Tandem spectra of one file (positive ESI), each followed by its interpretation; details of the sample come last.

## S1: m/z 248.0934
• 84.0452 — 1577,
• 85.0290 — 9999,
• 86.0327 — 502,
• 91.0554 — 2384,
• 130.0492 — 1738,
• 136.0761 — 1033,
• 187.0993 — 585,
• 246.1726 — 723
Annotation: Likely formula C13H13NO4 ([M+H]+, ion C13H14NO4+). It comes off at 2.0 min.
Fragment ions: 84.0452 C4H6NO+; 85.0290 C4H5O2+; 91.0554 C7H7+; 130.0492 C5H8NO3+; 136.0761 C8H10NO+

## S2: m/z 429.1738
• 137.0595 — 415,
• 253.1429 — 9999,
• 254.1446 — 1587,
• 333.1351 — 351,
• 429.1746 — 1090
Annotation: Ion formula C18H30NaO10+; adduct and structure open. It comes off at 3.6 min.
Fragment ions: 253.1429 C12H22NaO4+; 429.1746 precursor

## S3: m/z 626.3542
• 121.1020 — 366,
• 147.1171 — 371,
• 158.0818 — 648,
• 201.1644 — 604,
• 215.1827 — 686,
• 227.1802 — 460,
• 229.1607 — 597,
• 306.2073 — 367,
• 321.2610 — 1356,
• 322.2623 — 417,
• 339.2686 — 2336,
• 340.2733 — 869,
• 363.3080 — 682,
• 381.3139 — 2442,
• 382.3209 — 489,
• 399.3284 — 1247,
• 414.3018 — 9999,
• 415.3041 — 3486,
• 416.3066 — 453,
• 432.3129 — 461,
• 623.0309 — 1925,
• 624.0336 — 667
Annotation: Likely formula C32H51NO11 ([M+H]+, ion C32H52NO11+). Class: Steroids and steroid derivatives. It comes off at 4.8 min.
Fragment ions: 158.0818 C7H12NO3+; 201.1644 C15H21+; 227.1802 C17H23+; 229.1607 C16H21O+; 321.2610 C24H33+; 339.2686 C24H35O+; 363.3080 C27H39+; 381.3139 C27H41O+; 399.3284 C27H43O2+; 414.3018 C26H40NO3+; 432.3129 C26H42NO4+
Chance of each structure for C32H51NO11 [M+H]+: Glycochenodeoxycholic acid 3-glucuronide, CC(CCC(=O)NCC(=O)O)C1CCC2C3C(O)CC4CC(OC5OC(C(=O)O)C(O)C(O)C5O)CCC4(C)C3CCC12C, p=0.23; CC(CCC(=O)NCC(=O)O)C1CCC2C3CCC4CC(OC5OC(C(=O)O)C(O)C(O)C5O)CCC4(C)C3CC(O)C12C (in silico), p=0.13; other, p=0.64

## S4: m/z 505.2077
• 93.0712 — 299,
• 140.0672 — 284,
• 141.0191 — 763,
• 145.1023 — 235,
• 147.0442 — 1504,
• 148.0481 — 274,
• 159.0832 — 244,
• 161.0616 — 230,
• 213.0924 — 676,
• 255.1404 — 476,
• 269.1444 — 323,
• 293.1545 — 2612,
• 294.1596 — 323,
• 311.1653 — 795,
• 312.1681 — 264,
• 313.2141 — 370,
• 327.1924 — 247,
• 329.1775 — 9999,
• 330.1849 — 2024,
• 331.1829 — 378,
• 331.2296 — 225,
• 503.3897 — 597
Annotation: Likely formula C26H32O10 ([M+H]+, ion C26H33O10+). It comes off at 3.9 min.
Fragment ions: 141.0191 C6H5O4+; 147.0442 C9H7O2+; 213.0924 C14H13O2+; 255.1404 C17H19O2+; 293.1545 C20H21O2+; 311.1653 C20H23O3+; 329.1775 C20H25O4+

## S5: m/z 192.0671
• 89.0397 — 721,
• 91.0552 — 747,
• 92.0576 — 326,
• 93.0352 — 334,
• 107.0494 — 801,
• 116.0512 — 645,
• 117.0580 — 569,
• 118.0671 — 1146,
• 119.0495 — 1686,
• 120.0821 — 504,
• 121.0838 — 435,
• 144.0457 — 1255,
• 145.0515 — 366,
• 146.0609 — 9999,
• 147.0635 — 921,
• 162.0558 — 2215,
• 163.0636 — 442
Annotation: Likely formula C10H9NO3 ([M+H]+, ion C10H10NO3+). Class: Indoles and derivatives. It comes off at 1.5 min.
Fragment ions: 89.0397 C7H5+; 91.0552 C7H7+; 107.0494 C7H7O+; 116.0512 C8H6N+; 118.0671 C8H8N+; 119.0495 C8H7O+; 120.0821 C8H10N+; 144.0457 C9H6NO+; 146.0609 C9H8NO+; 162.0558 C9H8NO2+

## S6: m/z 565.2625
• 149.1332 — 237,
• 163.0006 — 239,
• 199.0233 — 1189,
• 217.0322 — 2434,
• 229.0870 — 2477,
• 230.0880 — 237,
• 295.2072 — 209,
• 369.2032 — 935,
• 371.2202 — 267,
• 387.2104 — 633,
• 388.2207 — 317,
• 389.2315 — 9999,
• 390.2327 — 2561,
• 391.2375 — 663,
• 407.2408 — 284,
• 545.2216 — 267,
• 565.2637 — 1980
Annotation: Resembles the [M+Na]+ spectrum of Cholic acid glucuronide (CC(CCC(=O)O)C1CCC2C3C(O)CC4CC(OC5OC(C(=O)O)C(O)C(O)C5O)CCC4(C)C3CC(O)C12C, m/z 607.3089); the precursor differs by -C3H6. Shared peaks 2, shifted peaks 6. Ion C27H42NaO11+, neutral C27H42O11. The link is tentative. It comes off at 3.9 min.
Fragment ions: 217.0322 C6H10NaO7+; 371.2202 C21H32NaO4+; 389.2315 C21H34NaO5+; 407.2408 C21H36NaO6+; 565.2637 precursor

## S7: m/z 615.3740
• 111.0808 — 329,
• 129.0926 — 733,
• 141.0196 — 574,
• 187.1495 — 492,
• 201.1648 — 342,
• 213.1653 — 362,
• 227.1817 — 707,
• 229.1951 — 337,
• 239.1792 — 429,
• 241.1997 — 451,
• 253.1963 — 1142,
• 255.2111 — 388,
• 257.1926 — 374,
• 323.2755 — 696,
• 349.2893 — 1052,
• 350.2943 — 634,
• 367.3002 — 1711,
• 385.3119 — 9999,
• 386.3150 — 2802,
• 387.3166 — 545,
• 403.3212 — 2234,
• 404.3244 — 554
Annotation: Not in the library, but it fragments like Cholic acid glucuronide (CC(CCC(=O)O)C1CCC2C3C(O)CC4CC(OC5OC(C(=O)O)C(O)C(O)C5O)CCC4(C)C3CC(O)C12C) offset by +30.0470 = +C2H6. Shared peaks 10, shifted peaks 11. Ion C32H55O11+, neutral C32H54O11. The scaffold is a hypothesis. It comes off at 4.7 min.
Fragment ions: 141.0196 C6H5O4+; 187.1495 C14H19+; 201.1648 C15H21+; 213.1653 C16H21+; 227.1817 C17H23+; 229.1951 C17H25+; 239.1792 C18H23+; 255.2111 C19H27+; 257.1926 C18H25O+; 385.3119 C26H41O2+; 403.3212 C26H43O3+

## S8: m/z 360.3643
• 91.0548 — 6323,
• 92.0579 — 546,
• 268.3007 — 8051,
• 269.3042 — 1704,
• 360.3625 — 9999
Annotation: Cetalkonium, CCCCCCCCCCCCCCCC[N+](C)(C)Cc1ccccc1 or a close isomer (C25H46N, [M]+). Class: Benzene and substituted derivatives. It comes off at 7.9 min.
Fragment ions: 91.0548 C7H7+; 268.3007 C18H38N+; 360.3625 precursor
Chance of each structure for C25H46N [M]+: Cetalkonium, CCCCCCCCCCCCCCCC[N+](C)(C)Cc1ccccc1, p=0.97; other, p=0.03

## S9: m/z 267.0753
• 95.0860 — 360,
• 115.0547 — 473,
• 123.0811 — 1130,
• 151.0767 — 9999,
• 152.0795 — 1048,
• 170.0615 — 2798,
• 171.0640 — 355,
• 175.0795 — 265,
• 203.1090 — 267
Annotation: Likely formula C13H12N2O3 ([M+Na]+, ion C13H12N2NaO3+). Class: Carboxylic acids and derivatives. Another ion of the same compound would help confirm this. It comes off at 3.7 min.
Fragment ions: 115.0547 C9H7+; 151.0767 C9H11O2+; 170.0615 C11H8NO+

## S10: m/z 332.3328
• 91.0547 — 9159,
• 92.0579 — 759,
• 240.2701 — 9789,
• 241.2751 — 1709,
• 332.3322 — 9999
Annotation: Benzyl-dimethyl-tetradecylammonium, CCCCCCCCCCCCCC[N+](C)(C)Cc1ccccc1 or a close isomer (C23H42N, [M]+). Class: Benzene and substituted derivatives. It comes off at 7.1 min.
Fragment ions: 91.0547 C7H7+; 240.2701 C16H34N+; 332.3322 precursor
Chance of each structure for C23H42N [M]+: Benzyl-dimethyl-tetradecylammonium, CCCCCCCCCCCCCC[N+](C)(C)Cc1ccccc1, p=0.97; other, p=0.03

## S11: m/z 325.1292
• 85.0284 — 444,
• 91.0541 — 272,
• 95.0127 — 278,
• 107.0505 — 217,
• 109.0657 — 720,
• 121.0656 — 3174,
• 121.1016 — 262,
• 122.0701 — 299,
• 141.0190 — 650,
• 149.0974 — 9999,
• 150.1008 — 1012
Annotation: Ion formula C16H21O7+; adduct and structure open. Class: Organooxygen compounds. It comes off at 3.0 min.
Fragment ions: 85.0284 C4H5O2+; 109.0657 C7H9O+; 121.0656 C8H9O+; 141.0190 C6H5O4+; 149.0974 C10H13O+

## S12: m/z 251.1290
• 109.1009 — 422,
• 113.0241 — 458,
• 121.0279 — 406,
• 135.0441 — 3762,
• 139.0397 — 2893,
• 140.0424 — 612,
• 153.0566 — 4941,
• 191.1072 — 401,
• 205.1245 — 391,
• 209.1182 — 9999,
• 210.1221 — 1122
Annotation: Likely formula C14H18O4 ([M+H]+, ion C14H19O4+). It comes off at 4.8 min.
Fragment ions: 109.1009 C8H13+; 113.0241 C5H5O3+; 121.0279 C7H5O2+; 135.0441 C8H7O2+; 139.0397 C7H7O3+; 153.0566 C8H9O3+; 191.1072 C12H15O2+; 209.1182 C12H17O3+

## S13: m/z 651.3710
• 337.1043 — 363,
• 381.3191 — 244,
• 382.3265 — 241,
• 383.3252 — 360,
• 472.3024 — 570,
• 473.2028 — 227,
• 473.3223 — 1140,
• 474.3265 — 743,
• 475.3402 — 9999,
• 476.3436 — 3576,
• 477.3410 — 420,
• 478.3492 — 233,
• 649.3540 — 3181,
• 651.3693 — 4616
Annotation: Likely formula C33H56O11 ([M+Na]+, ion C33H56NaO11+). Class: Steroids and steroid derivatives. It comes off at 4.9 min.
Fragment ions: 473.3223 C27H46NaO5+; 475.3402 C27H48NaO5+; 651.3693 precursor
Chance of each structure for C33H56O11 [M+Na]+: CC(CC(CC(C)(C)O)OC1OC(C(=O)O)C(O)C(O)C1O)C1CCC2C3C(O)CC4CC(O)CCC4(C)C3CC(O)C12C, p=0.10; other, p=0.90

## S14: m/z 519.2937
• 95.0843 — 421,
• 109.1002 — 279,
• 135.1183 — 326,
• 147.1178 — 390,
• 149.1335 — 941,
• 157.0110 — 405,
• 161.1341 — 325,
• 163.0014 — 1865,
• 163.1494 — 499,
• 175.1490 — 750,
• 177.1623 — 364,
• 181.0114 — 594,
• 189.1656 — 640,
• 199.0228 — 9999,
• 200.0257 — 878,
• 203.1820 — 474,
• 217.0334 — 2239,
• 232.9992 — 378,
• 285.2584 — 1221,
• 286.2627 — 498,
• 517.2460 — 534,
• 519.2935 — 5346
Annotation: Ion formula C27H44NaO8+; adduct and structure open. Class: Steroids and steroid derivatives. It comes off at 5.1 min.
Fragment ions: 149.1335 C11H17+; 157.0110 C4H6NaO5+; 163.0014 C6H4NaO4+; 163.1494 C12H19+; 175.1490 C13H19+; 181.0114 C6H6NaO5+; 189.1656 C14H21+; 199.0228 C6H8NaO6+; 203.1820 C15H23+; 217.0334 C6H10NaO7+; 519.2935 precursor

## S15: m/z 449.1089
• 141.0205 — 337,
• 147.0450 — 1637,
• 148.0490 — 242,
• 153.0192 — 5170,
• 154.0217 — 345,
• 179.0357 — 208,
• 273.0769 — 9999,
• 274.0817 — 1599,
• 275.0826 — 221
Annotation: Ion formula C21H21O11+; adduct and structure open. Class: Flavonoids. It comes off at 3.6 min.
Fragment ions: 147.0450 C9H7O2+; 153.0192 C7H5O4+; 273.0769 C15H13O5+

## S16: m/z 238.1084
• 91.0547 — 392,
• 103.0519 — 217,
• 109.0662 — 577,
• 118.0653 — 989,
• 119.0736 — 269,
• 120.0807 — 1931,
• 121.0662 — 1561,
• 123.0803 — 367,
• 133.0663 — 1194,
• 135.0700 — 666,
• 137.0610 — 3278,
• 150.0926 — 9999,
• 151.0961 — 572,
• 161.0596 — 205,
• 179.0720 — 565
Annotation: Likely formula C12H15NO4 ([M+H]+, ion C12H16NO4+). Class: Carboxylic acids and derivatives. It comes off at 3.2 min.
Fragment ions: 109.0662 C7H9O+; 118.0653 C8H8N+; 120.0807 C8H10N+; 121.0662 C8H9O+; 133.0663 C9H9O+; 137.0610 C8H9O2+; 150.0926 C9H12NO+; 179.0720 C10H11O3+
Chance of each structure for C12H15NO4 [M+H]+: N-Acetyl-O-methyltyrosine, COc1ccc(CC(NC(C)=O)C(=O)O)cc1, p=0.30; other, p=0.70

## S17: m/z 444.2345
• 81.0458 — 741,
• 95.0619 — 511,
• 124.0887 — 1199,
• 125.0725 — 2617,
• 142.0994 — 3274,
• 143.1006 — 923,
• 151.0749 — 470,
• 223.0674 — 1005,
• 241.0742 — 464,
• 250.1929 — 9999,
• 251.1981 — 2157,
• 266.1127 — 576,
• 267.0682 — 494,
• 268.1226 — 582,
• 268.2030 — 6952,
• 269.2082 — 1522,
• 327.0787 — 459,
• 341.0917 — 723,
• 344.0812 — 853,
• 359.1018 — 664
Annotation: Likely formula C20H33N3O8 ([M+H]+, ion C20H34N3O8+). It comes off at 3.2 min.
Fragment ions: 81.0458 C4H5N2+; 95.0619 C5H7N2+; 125.0725 C6H9N2O+; 250.1929 C14H24N3O+; 268.2030 C14H26N3O2+
Chance of each structure for C20H33N3O8 [M+H]+: CCCCCCCC(=O)NC(COC1OC(C(=O)O)C(O)C(O)C1O)Cc1cnc[nH]1 (in silico), p=0.13; other, p=0.87

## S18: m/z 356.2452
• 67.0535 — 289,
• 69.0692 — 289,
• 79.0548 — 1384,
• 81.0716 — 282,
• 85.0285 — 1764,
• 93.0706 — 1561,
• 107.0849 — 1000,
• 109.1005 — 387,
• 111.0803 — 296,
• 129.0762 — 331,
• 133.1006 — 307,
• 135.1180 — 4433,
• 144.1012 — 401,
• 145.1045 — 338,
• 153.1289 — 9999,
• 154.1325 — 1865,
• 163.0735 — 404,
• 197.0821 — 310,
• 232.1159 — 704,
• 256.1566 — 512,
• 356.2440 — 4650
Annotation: Ion formula C19H34NO5+; adduct and structure open. Class: Fatty Acyls. It comes off at 4.5 min.
Fragment ions: 79.0548 C6H7+; 85.0285 C4H5O2+; 93.0706 C7H9+; 107.0849 C8H11+; 135.1180 C10H15+; 144.1012 C7H14NO2+; 153.1289 C10H17O+; 256.1566 C13H22NO4+; 356.2440 precursor

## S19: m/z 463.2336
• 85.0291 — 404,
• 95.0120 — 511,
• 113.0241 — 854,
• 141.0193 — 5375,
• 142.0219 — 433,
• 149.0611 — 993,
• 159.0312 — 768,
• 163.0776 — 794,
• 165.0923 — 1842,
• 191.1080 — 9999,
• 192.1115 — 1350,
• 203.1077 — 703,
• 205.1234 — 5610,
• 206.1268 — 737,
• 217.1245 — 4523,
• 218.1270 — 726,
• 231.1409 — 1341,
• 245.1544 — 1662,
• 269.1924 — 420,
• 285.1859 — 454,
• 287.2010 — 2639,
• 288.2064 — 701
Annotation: Ion formula C25H35O8+; adduct and structure open. It comes off at 5.5 min.
Fragment ions: 85.0291 C4H5O2+; 95.0120 C5H3O2+; 113.0241 C5H5O3+; 141.0193 C6H5O4+; 149.0611 C9H9O2+; 163.0776 C10H11O2+; 165.0923 C10H13O2+; 191.1080 C12H15O2+; 203.1077 C13H15O2+; 205.1234 C13H17O2+; 217.1245 C14H17O2+; 231.1409 C15H19O2+; 245.1544 C16H21O2+; 269.1924 C19H25O+; 285.1859 C19H25O2+; 287.2010 C19H27O2+

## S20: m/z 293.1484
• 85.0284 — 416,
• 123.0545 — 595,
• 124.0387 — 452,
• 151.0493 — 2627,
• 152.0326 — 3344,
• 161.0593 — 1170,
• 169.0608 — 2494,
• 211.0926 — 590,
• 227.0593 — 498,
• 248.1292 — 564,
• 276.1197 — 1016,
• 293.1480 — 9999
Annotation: Ion formula C13H22N2NaO4+; adduct and structure open. Class: Carboxylic acids and derivatives. It comes off at 3.5 min.
Fragment ions: 85.0284 C4H5O2+; 123.0545 C4H8N2NaO+; 151.0493 C5H8N2NaO2+; 152.0326 C5H7NNaO3+; 248.1292 C12H19NNaO3+; 276.1197 C13H19NNaO4+; 293.1480 precursor

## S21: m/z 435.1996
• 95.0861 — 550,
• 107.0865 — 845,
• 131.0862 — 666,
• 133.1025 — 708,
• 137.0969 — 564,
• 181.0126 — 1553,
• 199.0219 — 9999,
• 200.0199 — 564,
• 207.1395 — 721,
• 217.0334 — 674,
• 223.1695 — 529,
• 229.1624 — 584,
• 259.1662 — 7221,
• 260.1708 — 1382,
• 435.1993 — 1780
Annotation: Likely formula C21H32O8 ([M+Na]+, ion C21H32NaO8+). It comes off at 4.3 min.
Fragment ions: 95.0861 C7H11+; 107.0865 C8H11+; 131.0862 C10H11+; 133.1025 C10H13+; 137.0969 C9H13O+; 199.0219 C6H8NaO6+; 207.1395 C13H19O2+; 217.0334 C6H10NaO7+; 259.1662 C15H24NaO2+; 435.1993 precursor

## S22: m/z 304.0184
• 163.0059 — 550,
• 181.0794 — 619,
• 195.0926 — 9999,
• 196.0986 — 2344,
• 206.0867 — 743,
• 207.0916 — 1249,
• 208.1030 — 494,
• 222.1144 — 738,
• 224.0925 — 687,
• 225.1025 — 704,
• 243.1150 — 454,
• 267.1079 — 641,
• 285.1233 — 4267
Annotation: Unknown. It comes off at 2.3 min.

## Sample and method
Species: Homo sapiens
Acquired on: maXis
Preparation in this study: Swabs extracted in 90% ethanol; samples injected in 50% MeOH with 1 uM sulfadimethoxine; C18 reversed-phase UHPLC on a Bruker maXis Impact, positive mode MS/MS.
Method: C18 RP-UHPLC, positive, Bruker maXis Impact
Material: urine
Clinical group: pregnant
Treatment: after probiotic supplement
Data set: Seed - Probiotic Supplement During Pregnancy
